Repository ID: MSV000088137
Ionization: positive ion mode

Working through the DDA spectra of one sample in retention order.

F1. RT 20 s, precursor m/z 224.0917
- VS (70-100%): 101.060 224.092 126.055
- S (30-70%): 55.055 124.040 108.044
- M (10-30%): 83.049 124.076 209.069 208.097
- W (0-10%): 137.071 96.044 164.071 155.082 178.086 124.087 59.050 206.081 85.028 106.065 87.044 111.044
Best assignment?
Composition C11H14NO4+; not identified further.
Fragment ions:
- m/z 55.055 C4H7+
- m/z 59.050 C3H7O+
- m/z 83.049 C5H7O+
- m/z 85.028 C4H5O2+
- m/z 87.044 C4H7O2+
- m/z 96.044 C5H6NO+
- m/z 101.060 C5H9O2+
- m/z 106.065 C7H8N+
- m/z 108.044 C6H6NO+
- m/z 111.044 C6H7O2+
- m/z 124.040 C6H6NO2+
- m/z 124.076 C7H10NO+
- m/z 126.055 C6H8NO2+ (loss of C5H6O2)
- m/z 164.071 C9H10NO2+ (loss of C2H4O2)
- m/z 178.086 C10H12NO2+ (loss of CH2O2)
- m/z 206.081 C11H12NO3+ (loss of H2O)
- m/z 209.069 C10H11NO4+•
- m/z 224.092 C11H14NO4+ (precursor)

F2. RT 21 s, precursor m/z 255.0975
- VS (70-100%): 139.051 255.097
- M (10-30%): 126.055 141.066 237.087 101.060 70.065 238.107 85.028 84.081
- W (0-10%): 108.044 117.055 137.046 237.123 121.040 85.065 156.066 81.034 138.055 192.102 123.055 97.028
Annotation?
Best ion formula, uncertain: C11H15N2O5+.
Fragment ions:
- m/z 70.065 C4H8N+
- m/z 81.034 C5H5O+
- m/z 84.081 C5H10N+
- m/z 85.028 C4H5O2+
- m/z 85.065 C5H9O+
- m/z 97.028 C5H5O2+
- m/z 101.060 C5H9O2+
- m/z 108.044 C6H6NO+
- m/z 117.055 C5H9O3+
- m/z 121.040 C6H5N2O+
- m/z 123.055 C6H7N2O+
- m/z 126.055 C6H8NO2+
- m/z 138.055 C7H8NO2+
- m/z 139.051 C6H7N2O2+
- m/z 141.066 C6H9N2O2+
- m/z 156.066 C7H10NO3+ (loss of C4H5NO2)
- m/z 237.087 C11H13N2O4+ (loss of H2O)
- m/z 255.097 C11H15N2O5+ (precursor)

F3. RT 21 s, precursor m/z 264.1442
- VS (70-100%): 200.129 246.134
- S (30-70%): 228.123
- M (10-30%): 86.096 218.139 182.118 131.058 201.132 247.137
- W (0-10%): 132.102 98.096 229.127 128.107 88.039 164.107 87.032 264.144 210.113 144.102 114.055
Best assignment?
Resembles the [M+H]+ spectrum of a known compound (CC(C)CC(NC(C=O)C(O)C(O)C(O)CO)C(=O)O, m/z 294.1547); the precursor differs by -CH2O. Formula C11H21NO6, [M+H]+. The scaffold is a hypothesis.
Fragment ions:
- m/z 86.096 C5H12N+
- m/z 88.039 C3H6NO2+
- m/z 98.096 C6H12N+
- m/z 114.055 C5H8NO2+
- m/z 128.107 C7H14NO+
- m/z 132.102 C6H14NO2+
- m/z 144.102 C7H14NO2+
- m/z 164.107 C10H14NO+
- m/z 182.118 C10H16NO2+ (loss of CH6O4)
- m/z 200.129 C10H18NO3+ (loss of CH2O2 + H2O)
- m/z 210.113 C11H16NO3+ (loss of 3 H2O)
- m/z 218.139 C10H20NO4+ (loss of CH2O2)
- m/z 228.123 C11H18NO4+ (loss of 2 H2O)
- m/z 246.134 C11H20NO5+ (loss of H2O)
- m/z 264.144 C11H22NO6+ (precursor)

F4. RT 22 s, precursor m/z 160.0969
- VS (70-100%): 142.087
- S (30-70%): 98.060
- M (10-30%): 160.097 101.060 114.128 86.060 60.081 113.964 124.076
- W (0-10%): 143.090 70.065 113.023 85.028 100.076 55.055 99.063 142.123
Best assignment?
Ion C7H14NO3+, likely [M+H]+ of C7H13NO3; structure open.
Candidates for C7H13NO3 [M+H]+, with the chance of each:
- 0.12 1-(2,3-dihydroxypropyl)pyrrolidin-2-one, O=C1CCCN1CC(O)CO (in silico)
- 0.88 other
Fragment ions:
- m/z 55.055 C4H7+
- m/z 60.081 C3H10N+
- m/z 70.065 C4H8N+ (loss of C3H6O3)
- m/z 85.028 C4H5O2+ (loss of C3H9NO)
- m/z 86.060 C4H8NO+ (loss of C3H6O2)
- m/z 98.060 C5H8NO+ (loss of C2H6O2)
- m/z 100.076 C5H10NO+ (loss of C2H4O2)
- m/z 101.060 C5H9O2+ (loss of C2H5NO)
- m/z 124.076 C7H10NO+ (loss of 2 H2O)
- m/z 142.087 C7H12NO2+ (loss of H2O)
- m/z 160.097 C7H14NO3+ (precursor)

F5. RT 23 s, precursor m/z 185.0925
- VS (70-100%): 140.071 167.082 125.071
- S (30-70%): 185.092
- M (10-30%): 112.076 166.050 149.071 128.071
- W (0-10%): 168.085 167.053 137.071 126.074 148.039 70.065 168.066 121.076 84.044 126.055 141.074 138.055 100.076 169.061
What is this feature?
Composition C8H13N2O3+; not identified further.
Fragment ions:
- m/z 70.065 C4H8N+
- m/z 84.044 C4H6NO+
- m/z 112.076 C6H10NO+ (loss of C2H3NO2)
- m/z 121.076 C7H9N2+ (loss of CH2O2 + H2O)
- m/z 125.071 C6H9N2O+ (loss of C2H4O2)
- m/z 126.055 C6H8NO2+ (loss of C2H5NO)
- m/z 128.071 C6H10NO2+ (loss of C2H3NO)
- m/z 137.071 C7H9N2O+ (loss of CH4O2)
- m/z 138.055 C7H8NO2+ (loss of CH5NO)
- m/z 140.071 C7H10NO2+ (loss of CH3NO)
- m/z 149.071 C8H9N2O+ (loss of 2 H2O)
- m/z 167.082 C8H11N2O2+ (loss of H2O)
- m/z 168.066 C8H10NO3+ (loss of NH3)
- m/z 185.092 C8H13N2O3+ (precursor)

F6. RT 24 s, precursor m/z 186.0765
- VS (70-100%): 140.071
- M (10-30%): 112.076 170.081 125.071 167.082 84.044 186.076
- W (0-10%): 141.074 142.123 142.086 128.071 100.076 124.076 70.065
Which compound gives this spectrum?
Composition C8H12NO4+; not identified further.
Candidates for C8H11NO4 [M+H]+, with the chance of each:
- 0.23 1-(2-oxopropanoyl)pyrrolidine-2-carboxylic acid, CC(=O)C(=O)N1CCCC1C(=O)O
- 0.77 other
Fragment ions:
- m/z 84.044 C4H6NO+
- m/z 100.076 C5H10NO+ (loss of C3H2O3)
- m/z 112.076 C6H10NO+ (loss of C2H2O3)
- m/z 128.071 C6H10NO2+ (loss of C2H2O2)
- m/z 140.071 C7H10NO2+ (loss of CH2O2)
- m/z 142.086 C7H12NO2+ (loss of CO2)
- m/z 186.076 C8H12NO4+ (precursor)

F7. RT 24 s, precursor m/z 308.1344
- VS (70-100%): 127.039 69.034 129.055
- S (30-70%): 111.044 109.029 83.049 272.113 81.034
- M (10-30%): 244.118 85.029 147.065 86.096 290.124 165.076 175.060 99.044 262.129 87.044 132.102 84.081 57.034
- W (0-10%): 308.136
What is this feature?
Composition C12H22NO8+; not identified further.
Fragment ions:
- m/z 57.034 C3H5O+
- m/z 69.034 C4H5O+
- m/z 81.034 C5H5O+
- m/z 83.049 C5H7O+
- m/z 85.029 C4H5O2+
- m/z 87.044 C4H7O2+
- m/z 99.044 C5H7O2+
- m/z 109.029 C6H5O2+
- m/z 111.044 C6H7O2+
- m/z 127.039 C6H7O3+
- m/z 129.055 C6H9O3+
- m/z 147.065 C6H11O4+
- m/z 165.076 C6H13O5+
- m/z 175.060 C7H11O5+
- m/z 244.118 C11H18NO5+ (loss of CH2O2 + H2O)
- m/z 262.129 C11H20NO6+ (loss of CH2O2)
- m/z 272.113 C12H18NO6+ (loss of 2 H2O)
- m/z 290.124 C12H20NO7+ (loss of H2O)
- m/z 308.136 C12H22NO8+ (precursor)

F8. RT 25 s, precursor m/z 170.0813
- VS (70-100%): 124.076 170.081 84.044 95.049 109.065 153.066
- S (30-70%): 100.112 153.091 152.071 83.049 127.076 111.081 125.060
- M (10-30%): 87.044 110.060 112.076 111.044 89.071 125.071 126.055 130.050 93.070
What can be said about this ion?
Composition C8H12NO3+; not identified further.
Fragment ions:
- m/z 83.049 C5H7O+ (loss of C3H5NO2)
- m/z 84.044 C4H6NO+ (loss of C4H6O2)
- m/z 87.044 C4H7O2+ (loss of C4H5NO)
- m/z 93.070 C7H9+ (loss of CH3NO3)
- m/z 95.049 C6H7O+ (loss of C2H5NO2)
- m/z 109.065 C7H9O+ (loss of CH3NO2)
- m/z 110.060 C6H8NO+ (loss of C2H4O2)
- m/z 111.044 C6H7O2+ (loss of C2H5NO)
- m/z 111.081 C7H11O+ (loss of CHNO2)
- m/z 112.076 C6H10NO+ (loss of C2H2O2)
- m/z 124.076 C7H10NO+ (loss of CH2O2)
- m/z 125.060 C7H9O2+ (loss of CH3NO)
- m/z 126.055 C6H8NO2+ (loss of C2H4O)
- m/z 127.076 C7H11O2+ (loss of HNCO)
- m/z 130.050 C5H8NO3+ (loss of C3H4)
- m/z 152.071 C8H10NO2+ (loss of H2O)
- m/z 170.081 C8H12NO3+ (precursor)

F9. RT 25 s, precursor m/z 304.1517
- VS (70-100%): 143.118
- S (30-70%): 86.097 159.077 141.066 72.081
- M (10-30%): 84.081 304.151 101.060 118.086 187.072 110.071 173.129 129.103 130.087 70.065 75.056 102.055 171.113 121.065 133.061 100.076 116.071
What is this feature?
Ion C12H22N3O6+, likely [M+H]+ of C12H21N3O6; structure open.
Candidates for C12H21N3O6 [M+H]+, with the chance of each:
- 0.09 Gly-Ile-Asp, CCC(C)C(NC(=O)CN)C(=O)NC(CC(=O)O)C(=O)O
- 0.04 Gly-Leu-Asp, CC(C)CC(NC(=O)CN)C(=O)NC(CC(=O)O)C(=O)O
- 0.87 other
Fragment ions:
- m/z 70.065 C4H8N+
- m/z 72.081 C4H10N+
- m/z 75.056 C2H7N2O+
- m/z 84.081 C5H10N+
- m/z 86.097 C5H12N+
- m/z 100.076 C5H10NO+
- m/z 101.060 C5H9O2+
- m/z 102.055 C4H8NO2+
- m/z 110.071 C5H8N3+
- m/z 116.071 C5H10NO2+
- m/z 118.086 C5H12NO2+
- m/z 121.065 C8H9O+
- m/z 129.103 C6H13N2O+
- m/z 130.087 C6H12NO2+
- m/z 133.061 C4H9N2O3+
- m/z 141.066 C6H9N2O2+
- m/z 143.118 C7H15N2O+
- m/z 159.077 C6H11N2O3+
- m/z 171.113 C8H15N2O2+
- m/z 173.129 C8H17N2O2+
- m/z 187.072 C7H11N2O4+
- m/z 304.151 C12H22N3O6+ (precursor)

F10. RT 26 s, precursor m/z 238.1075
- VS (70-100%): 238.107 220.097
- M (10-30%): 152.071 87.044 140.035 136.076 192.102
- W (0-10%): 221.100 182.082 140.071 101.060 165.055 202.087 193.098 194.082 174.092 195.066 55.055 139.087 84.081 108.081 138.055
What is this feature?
Ion C12H16NO4+, likely [M+H]+ of C12H15NO4; structure open.
Candidates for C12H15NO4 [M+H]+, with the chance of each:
- 0.07 CC1OC(=O)C(n2c(C=O)ccc2CO)C1C
- 0.05 CC1OC(=O)Cn2c(C=O)ccc2C(O)C1C
- 0.88 other
Fragment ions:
- m/z 55.055 C4H7+
- m/z 84.081 C5H10N+
- m/z 87.044 C4H7O2+
- m/z 101.060 C5H9O2+
- m/z 108.081 C7H10N+
- m/z 136.076 C8H10NO+
- m/z 138.055 C7H8NO2+
- m/z 140.035 C6H6NO3+ (loss of C6H10O)
- m/z 140.071 C7H10NO2+ (loss of C5H6O2)
- m/z 152.071 C8H10NO2+ (loss of C4H6O2)
- m/z 165.055 C9H9O3+ (loss of C3H7NO)
- m/z 174.092 C11H12NO+ (loss of CH2O2 + H2O)
- m/z 182.082 C9H12NO3+ (loss of C3H4O)
- m/z 192.102 C11H14NO2+ (loss of CH2O2)
- m/z 194.082 C10H12NO3+ (loss of C2H4O)
- m/z 195.066 C10H11O4+ (loss of C2H5N)
- m/z 202.087 C12H12NO2+ (loss of 2 H2O)
- m/z 220.097 C12H14NO3+ (loss of H2O)
- m/z 238.107 C12H16NO4+ (precursor)

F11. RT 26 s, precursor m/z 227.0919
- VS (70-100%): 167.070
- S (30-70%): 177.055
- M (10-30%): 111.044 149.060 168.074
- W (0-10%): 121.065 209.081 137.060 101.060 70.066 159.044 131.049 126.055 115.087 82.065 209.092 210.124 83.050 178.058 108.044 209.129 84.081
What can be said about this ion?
Ion C11H15O5+, likely [M+H]+ of C11H14O5; structure open.
Fragment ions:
- m/z 101.060 C5H9O2+
- m/z 111.044 C6H7O2+
- m/z 121.065 C8H9O+
- m/z 131.049 C9H7O+ (loss of C2H8O4)
- m/z 137.060 C8H9O2+ (loss of C3H6O3)
- m/z 149.060 C9H9O2+ (loss of C2H6O3)
- m/z 159.044 C10H7O2+ (loss of CH8O3)
- m/z 167.070 C9H11O3+ (loss of C2H4O2)
- m/z 177.055 C10H9O3+ (loss of CH6O2)
- m/z 209.081 C11H13O4+ (loss of H2O)

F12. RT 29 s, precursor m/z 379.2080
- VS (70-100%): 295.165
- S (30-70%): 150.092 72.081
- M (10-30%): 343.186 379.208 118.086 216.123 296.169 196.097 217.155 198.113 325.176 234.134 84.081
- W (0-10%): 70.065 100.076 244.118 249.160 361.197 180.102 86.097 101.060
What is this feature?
Ion C16H31N2O8+, likely [M+H]+ of C16H30N2O8; structure open. Likely class: Carboxylic acids and derivatives.
Candidates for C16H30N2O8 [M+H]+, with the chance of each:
- 0.12 CC(C)C(NC(=O)C(NCC(=O)C(O)C(O)C(O)CO)C(C)C)C(=O)O (in silico)
- 0.04 CC(C)C(NC(=O)C(NCC1(O)OC(CO)C(O)C1O)C(C)C)C(=O)O (in silico)
- 0.84 other
Fragment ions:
- m/z 70.065 C4H8N+
- m/z 72.081 C4H10N+
- m/z 84.081 C5H10N+
- m/z 86.097 C5H12N+
- m/z 100.076 C5H10NO+
- m/z 101.060 C5H9O2+
- m/z 118.086 C5H12NO2+
- m/z 150.092 C9H12NO+
- m/z 180.102 C10H14NO2+
- m/z 196.097 C10H14NO3+
- m/z 198.113 C10H16NO3+
- m/z 216.123 C10H18NO4+
- m/z 217.155 C10H21N2O3+
- m/z 234.134 C10H20NO5+
- m/z 244.118 C11H18NO5+
- m/z 249.160 C14H21N2O2+
- m/z 295.165 C15H23N2O4+ (loss of CH8O4)
- m/z 325.176 C16H25N2O5+ (loss of 3 H2O)
- m/z 343.186 C16H27N2O6+ (loss of 2 H2O)
- m/z 361.197 C16H29N2O7+ (loss of H2O)
- m/z 379.208 C16H31N2O8+ (precursor)

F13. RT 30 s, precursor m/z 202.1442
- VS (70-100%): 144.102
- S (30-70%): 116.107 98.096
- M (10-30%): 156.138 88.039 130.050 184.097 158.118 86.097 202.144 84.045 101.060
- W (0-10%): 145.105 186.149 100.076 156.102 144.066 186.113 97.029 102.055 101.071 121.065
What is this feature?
Ion C10H20NO3+, likely [M+H]+ of C10H19NO3; structure open. Likely class: Carboxylic acids and derivatives.
Candidates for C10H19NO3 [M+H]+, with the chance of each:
- 0.05 CCC(C)C(NCCC(C)=O)C(=O)O (in silico)
- 0.05 CC(=O)CC(C)NC(C(=O)O)C(C)C
- 0.04 CC(=O)CCNC(CC(C)C)C(=O)O (in silico)
- 0.86 other
Fragment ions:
- m/z 84.045 C4H6NO+
- m/z 86.097 C5H12N+
- m/z 88.039 C3H6NO2+
- m/z 97.029 C5H5O2+
- m/z 98.096 C6H12N+
- m/z 100.076 C5H10NO+
- m/z 101.060 C5H9O2+
- m/z 102.055 C4H8NO2+
- m/z 116.107 C6H14NO+ (loss of C4H6O2)
- m/z 121.065 C8H9O+ (loss of C2H11NO2)
- m/z 130.050 C5H8NO3+ (loss of C5H12)
- m/z 144.066 C6H10NO3+ (loss of C4H10)
- m/z 144.102 C7H14NO2+ (loss of C3H6O)
- m/z 156.102 C8H14NO2+ (loss of C2H6O)
- m/z 156.138 C9H18NO+ (loss of CH2O2)
- m/z 158.118 C8H16NO2+ (loss of C2H4O)
- m/z 186.113 C9H16NO3+ (loss of CH4)
- m/z 202.144 C10H20NO3+ (precursor)

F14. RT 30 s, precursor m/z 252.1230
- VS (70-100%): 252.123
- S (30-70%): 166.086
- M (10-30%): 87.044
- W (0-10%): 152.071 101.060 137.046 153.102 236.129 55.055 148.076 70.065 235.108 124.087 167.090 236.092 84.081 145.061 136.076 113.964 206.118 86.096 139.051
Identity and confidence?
Composition C13H18NO4+; not identified further.
Fragment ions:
- m/z 55.055 C4H7+
- m/z 70.065 C4H8N+
- m/z 84.081 C5H10N+
- m/z 86.096 C5H12N+
- m/z 87.044 C4H7O2+
- m/z 101.060 C5H9O2+
- m/z 136.076 C8H10NO+
- m/z 148.076 C9H10NO+
- m/z 152.071 C8H10NO2+
- m/z 166.086 C9H12NO2+ (loss of C4H6O2)
- m/z 206.118 C12H16NO2+ (loss of CH2O2)
- m/z 236.092 C12H14NO4+ (loss of CH4)
- m/z 252.123 C13H18NO4+ (precursor)

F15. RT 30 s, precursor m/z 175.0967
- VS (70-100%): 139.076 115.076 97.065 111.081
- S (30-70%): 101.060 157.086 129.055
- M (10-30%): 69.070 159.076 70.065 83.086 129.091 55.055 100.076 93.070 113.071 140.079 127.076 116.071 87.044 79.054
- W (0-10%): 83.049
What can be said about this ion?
Ion C8H15O4+; neutral C8H14O4, RDBE 2; structure open.
Fragment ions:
- m/z 55.055 C4H7+
- m/z 69.070 C5H9+
- m/z 79.054 C6H7+ (loss of C2H8O4)
- m/z 83.049 C5H7O+ (loss of C3H8O3)
- m/z 83.086 C6H11+ (loss of C2H4O4)
- m/z 87.044 C4H7O2+ (loss of C4H8O2)
- m/z 93.070 C7H9+ (loss of CH6O4)
- m/z 97.065 C6H9O+ (loss of C2H6O3)
- m/z 101.060 C5H9O2+ (loss of C3H6O2)
- m/z 111.081 C7H11O+ (loss of CH2O2 + H2O)
- m/z 115.076 C6H11O2+ (loss of C2H4O2)
- m/z 127.076 C7H11O2+ (loss of CH4O2)
- m/z 129.055 C6H9O3+ (loss of C2H6O)
- m/z 129.091 C7H13O2+ (loss of CH2O2)
- m/z 139.076 C8H11O2+ (loss of 2 H2O)
- m/z 157.086 C8H13O3+ (loss of H2O)

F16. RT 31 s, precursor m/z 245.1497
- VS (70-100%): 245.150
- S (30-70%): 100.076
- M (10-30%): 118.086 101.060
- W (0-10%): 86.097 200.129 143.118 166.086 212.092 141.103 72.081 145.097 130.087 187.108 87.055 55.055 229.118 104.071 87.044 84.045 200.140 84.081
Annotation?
Composition C11H21N2O4+; not identified further. Likely class: Carboxylic acids and derivatives.
Fragment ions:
- m/z 55.055 C4H7+
- m/z 72.081 C4H10N+
- m/z 84.045 C4H6NO+
- m/z 84.081 C5H10N+
- m/z 86.097 C5H12N+
- m/z 87.044 C4H7O2+
- m/z 87.055 C3H7N2O+
- m/z 100.076 C5H10NO+
- m/z 101.060 C5H9O2+
- m/z 104.071 C4H10NO2+
- m/z 118.086 C5H12NO2+
- m/z 130.087 C6H12NO2+
- m/z 141.103 C7H13N2O+
- m/z 143.118 C7H15N2O+
- m/z 145.097 C6H13N2O2+
- m/z 166.086 C9H12NO2+ (loss of C2H9NO2)
- m/z 187.108 C8H15N2O3+ (loss of C3H6O)
- m/z 200.129 C10H18NO3+ (loss of CH3NO)
- m/z 229.118 C10H17N2O4+ (loss of CH4)
- m/z 245.150 C11H21N2O4+ (precursor)

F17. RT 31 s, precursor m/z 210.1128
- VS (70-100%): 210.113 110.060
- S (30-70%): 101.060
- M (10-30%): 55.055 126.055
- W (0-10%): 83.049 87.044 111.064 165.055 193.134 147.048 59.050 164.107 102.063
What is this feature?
Composition C11H16NO3+; not identified further.
Fragment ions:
- m/z 55.055 C4H7+
- m/z 59.050 C3H7O+
- m/z 83.049 C5H7O+
- m/z 87.044 C4H7O2+
- m/z 101.060 C5H9O2+
- m/z 110.060 C6H8NO+
- m/z 126.055 C6H8NO2+ (loss of C5H8O)
- m/z 165.055 C9H9O3+ (loss of C2H7N)
- m/z 210.113 C11H16NO3+ (precursor)

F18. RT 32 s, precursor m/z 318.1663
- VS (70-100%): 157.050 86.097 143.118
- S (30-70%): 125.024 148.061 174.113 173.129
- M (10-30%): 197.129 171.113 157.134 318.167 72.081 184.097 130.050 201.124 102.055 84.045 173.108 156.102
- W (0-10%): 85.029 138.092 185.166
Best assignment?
Ion C13H24N3O6+, likely [M+H]+ of C13H23N3O6; structure open.
Fragment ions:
- m/z 72.081 C4H10N+
- m/z 84.045 C4H6NO+
- m/z 85.029 C4H5O2+
- m/z 86.097 C5H12N+
- m/z 102.055 C4H8NO2+
- m/z 125.024 C6H5O3+
- m/z 130.050 C5H8NO3+
- m/z 138.092 C8H12NO+
- m/z 143.118 C7H15N2O+
- m/z 148.061 C5H10NO4+
- m/z 156.102 C8H14NO2+
- m/z 157.050 C7H9O4+
- m/z 157.134 C8H17N2O+
- m/z 171.113 C8H15N2O2+
- m/z 173.108 C11H13N2+
- m/z 173.129 C8H17N2O2+
- m/z 174.113 C8H16NO3+
- m/z 184.097 C9H14NO3+
- m/z 185.166 C10H21N2O+
- m/z 197.129 C10H17N2O2+
- m/z 201.124 C9H17N2O3+
- m/z 318.167 C13H24N3O6+ (precursor)

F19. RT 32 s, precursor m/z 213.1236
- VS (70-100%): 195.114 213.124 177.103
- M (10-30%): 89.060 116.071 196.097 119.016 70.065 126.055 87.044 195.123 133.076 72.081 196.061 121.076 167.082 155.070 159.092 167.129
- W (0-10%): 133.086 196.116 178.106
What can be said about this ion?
Ion C10H17N2O3+, likely [M+H]+ of C10H16N2O3; structure open.
Candidates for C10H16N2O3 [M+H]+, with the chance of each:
- 0.16 OCCc1cnc(CCO)c(CCO)n1 (in silico)
- 0.84 other
Fragment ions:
- m/z 70.065 C4H8N+
- m/z 72.081 C4H10N+
- m/z 87.044 C4H7O2+
- m/z 89.060 C4H9O2+
- m/z 116.071 C5H10NO2+ (loss of C5H7NO)
- m/z 121.076 C7H9N2+ (loss of C3H8O3)
- m/z 126.055 C6H8NO2+ (loss of C4H9NO)
- m/z 133.076 C8H9N2+ (loss of C2H8O3)
- m/z 133.086 C6H13O3+ (loss of C4H4N2)
- m/z 155.070 C8H11O3+ (loss of C2H6N2)
- m/z 159.092 C10H11N2+ (loss of 3 H2O)
- m/z 167.082 C8H11N2O2+ (loss of C2H6O)
- m/z 177.103 C10H13N2O+ (loss of 2 H2O)
- m/z 195.114 C10H15N2O2+ (loss of H2O)
- m/z 196.097 C10H14NO3+ (loss of NH3)
- m/z 213.124 C10H17N2O3+ (precursor)

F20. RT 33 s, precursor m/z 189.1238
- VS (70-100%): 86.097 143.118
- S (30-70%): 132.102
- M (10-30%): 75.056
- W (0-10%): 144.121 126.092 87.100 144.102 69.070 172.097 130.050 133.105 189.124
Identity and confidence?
Ion C8H17N2O3+, likely [M+H]+ of C8H16N2O3; structure open. Likely class: Carboxylic acids and derivatives.
Candidates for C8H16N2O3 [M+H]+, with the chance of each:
- 0.15 Gly-Ile, CCC(C)C(NC(=O)CN)C(=O)O
- 0.12 Gly-Leu, CC(C)CC(NC(=O)CN)C(=O)O
- 0.73 other
Fragment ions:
- m/z 69.070 C5H9+
- m/z 75.056 C2H7N2O+
- m/z 86.097 C5H12N+
- m/z 126.092 C7H12NO+ (loss of CH5NO2)
- m/z 130.050 C5H8NO3+ (loss of C3H9N)
- m/z 132.102 C6H14NO2+ (loss of C2H3NO)
- m/z 143.118 C7H15N2O+ (loss of CH2O2)
- m/z 144.102 C7H14NO2+ (loss of CH3NO)
- m/z 172.097 C8H14NO3+ (loss of NH3)
- m/z 189.124 C8H17N2O3+ (precursor)
